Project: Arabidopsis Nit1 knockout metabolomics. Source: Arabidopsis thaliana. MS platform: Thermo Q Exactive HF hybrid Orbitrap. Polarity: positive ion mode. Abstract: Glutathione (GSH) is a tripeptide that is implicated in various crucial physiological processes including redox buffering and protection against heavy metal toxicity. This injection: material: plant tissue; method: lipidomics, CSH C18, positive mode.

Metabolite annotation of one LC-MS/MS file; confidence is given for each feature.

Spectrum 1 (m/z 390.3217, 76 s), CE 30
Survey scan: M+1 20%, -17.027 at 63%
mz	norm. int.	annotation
83.0857	103	C6H11+
97.1017	96	C7H13+
111.1175	67	C8H15+
113.0958	133	C7H13O+
161.1336	74	C12H17+
219.1662	104
299.2585	448	C18H35O3+ loss of C3H9NO2
355.2852	999	C21H39O4+ loss of H2O + NH3
Annotation?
The ion is C21H44NO5+. Likely class: Glycerolipids.

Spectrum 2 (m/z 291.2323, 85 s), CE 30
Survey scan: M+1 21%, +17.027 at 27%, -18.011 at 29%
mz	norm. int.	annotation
85.0650	999	C5H9O+
95.0860	11
109.1015	13
113.0599	392	C6H9O2+
131.0856	19
133.1018	13
147.1176	42	C11H15+
157.1026	17
159.1170	21
165.0689	10
171.1172	22
173.1327	24
185.1328	13
191.9947	10
199.1486	145
213.1646	20
215.1797	109	C16H23+ loss of C3H8O2
217.1589	12
229.1954	20
231.2110	67	C17H27+ loss of C2H4O2
255.2111	396	C19H27+ loss of 2 H2O
273.2220	209	C19H29O+ loss of H2O
291.2337	104	precursor
Best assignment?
The ion is C19H31O2+.

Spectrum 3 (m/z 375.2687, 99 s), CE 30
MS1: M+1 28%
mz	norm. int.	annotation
79.0541	151	C6H7+
81.0700	523	C6H9+
91.0545	225	C7H7+
93.0700	736	C7H9+
95.0493	366	C6H7O+
95.0856	437	C7H11+
105.0701	610	C8H9+
107.0858	452	C8H11+
109.0644	152	C7H9O+
109.1013	332	C8H13+
119.0858	861	C9H11+
121.0647	177	C8H9O+
121.1013	999
131.0858	428	C10H11+
133.1012	523	C10H13+
135.1167	202	C10H15+
143.0860	261	C11H11+
145.1013	750	C11H13+
147.1168	249	C11H15+
157.1016	551	C12H13+
159.1168	415	C12H15+
161.0957	166	C11H13O+
169.1011	169	C13H13+
171.1172	261	C13H15+
173.1327	260	C13H17+
175.1476	146	C13H19+
183.1164	164	C14H15+
187.1484	198	C14H19+
Which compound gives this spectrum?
Tentative composition C27H35O+.

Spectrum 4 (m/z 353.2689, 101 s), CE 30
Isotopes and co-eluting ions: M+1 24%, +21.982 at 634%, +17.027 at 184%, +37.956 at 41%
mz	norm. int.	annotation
79.0544	87	C6H7+
81.0700	324	C6H9+
93.0700	180	C7H9+
95.0857	309	C7H11+
105.0698	49	C8H9+
107.0857	179	C8H11+
109.1014	241	C8H13+
119.0855	68	C9H11+
121.1014	198
123.1170	155	C9H15+
131.0857	87	C10H11+
133.1013	90	C10H13+
135.1169	243	C10H15+
137.1325	66	C10H17+
145.1016	95	C11H13+
147.0806	149	C10H11O+
147.1171	87	C11H15+
149.1327	165	C11H17+
159.1170	129	C12H15+
161.1327	77	C12H17+
163.1483	122	C12H19+
173.1329	125	C13H17+
187.1485	86	C14H19+
233.2268	54	C17H29+
243.2110	215	C18H27+
261.2216	999	C18H29O+ loss of C3H8O3
335.2588	77	C21H35O3+ loss of H2O
353.2689	334	precursor
Identity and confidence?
The ion is C21H37O4+. Likely class: Fatty Acyls.

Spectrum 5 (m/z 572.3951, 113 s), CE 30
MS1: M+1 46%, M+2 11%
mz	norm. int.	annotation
88.0760	118
88.1122	999
133.1013	69	C10H13+
149.0964	11
171.1021	11
189.1125	12
What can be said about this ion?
Level 4: C34H54NO6+.

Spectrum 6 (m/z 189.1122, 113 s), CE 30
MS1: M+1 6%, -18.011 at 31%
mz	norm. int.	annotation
71.0855	18
73.0285	80	C3H5O2+
79.0545	81	C6H7+
81.0701	266	C6H9+
83.0492	45	C5H7O+
83.0855	165	C6H11+
85.0285	139	C4H5O2+
85.0650	405	C5H9O+
91.0541	16
93.0699	102	C7H9+ loss of C2H8O4
95.0854	63	C7H11+ loss of C2H6O4
97.0282	22
97.0650	21
99.0435	17
99.0803	67	C6H11O+ loss of C3H6O3
103.0391	15
107.0855	62	C8H11+ loss of CH6O4
109.0649	46	C7H9O+ loss of C2H8O3
111.0441	48	C6H7O2+ loss of C3H10O2
111.0806	146	C7H11O+ loss of C2H6O3
125.0960	75	C8H13O+ loss of CH2O2 + H2O
127.0755	999	C7H11O2+ loss of C2H6O2
129.0911	25
135.0806	20
141.0910	80	C8H13O2+ loss of CH4O2
153.0912	387	C9H13O2+ loss of 2 H2O
171.1018	145	C9H15O3+ loss of H2O
189.1126	113	precursor
Best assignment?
The ion is C9H17O4+. Possibly formed in the source.

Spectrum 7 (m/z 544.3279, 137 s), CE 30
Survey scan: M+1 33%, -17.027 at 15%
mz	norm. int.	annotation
81.0335	38
85.0650	79	C5H9O+
91.0545	100	C7H7+
105.0699	27
109.0647	31
111.0808	10
115.0389	12
125.0965	12
133.1013	999	C10H13+
135.0802	36
147.0803	23
149.0962	62	C10H13O+
153.0911	164	C9H13O2+
171.1012	79	C9H15O3+
213.1122	94	C11H17O4+
231.1225	54	C11H19O5+
527.3012	32
Which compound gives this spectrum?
The ion is C31H46NO7+.

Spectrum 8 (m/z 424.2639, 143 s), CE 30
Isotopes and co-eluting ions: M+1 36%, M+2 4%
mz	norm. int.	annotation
105.0700	999	C8H9+
225.1270	41	C16H17O+
251.1422	37
301.1589	60	C22H21O+
329.1903	50	C24H25O+ loss of C6H9N
424.2657	17	precursor
What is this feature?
The ion is C30H34NO+.
Chance of each structure for C30H30O [M+NH4]+: 2,4,5-tris(1-phenylethyl)phenol, CC(c1ccccc1)c1cc(C(C)c2ccccc2)c(C(C)c2ccccc2)cc1O (23%) | 2,3,6-tris(1-phenylethyl)phenol, CC(c1ccccc1)c1ccc(C(C)c2ccccc2)c(C(C)c2ccccc2)c1O (14%) | 2,4,6-tris(1-phenylethyl)phenol, CC(c1ccccc1)c1cc(C(C)c2ccccc2)c(O)c(C(C)c2ccccc2)c1 (8%) | 2,3,5-tris(1-phenylethyl)phenol, CC(c1ccccc1)c1cc(O)c(C(C)c2ccccc2)c(C(C)c2ccccc2)c1 (5%) | 3,4,5-tris(1-phenylethyl)phenol, CC(c1ccccc1)c1cc(O)cc(C(C)c2ccccc2)c1C(C)c1ccccc1 (4%) | none of these (46%)
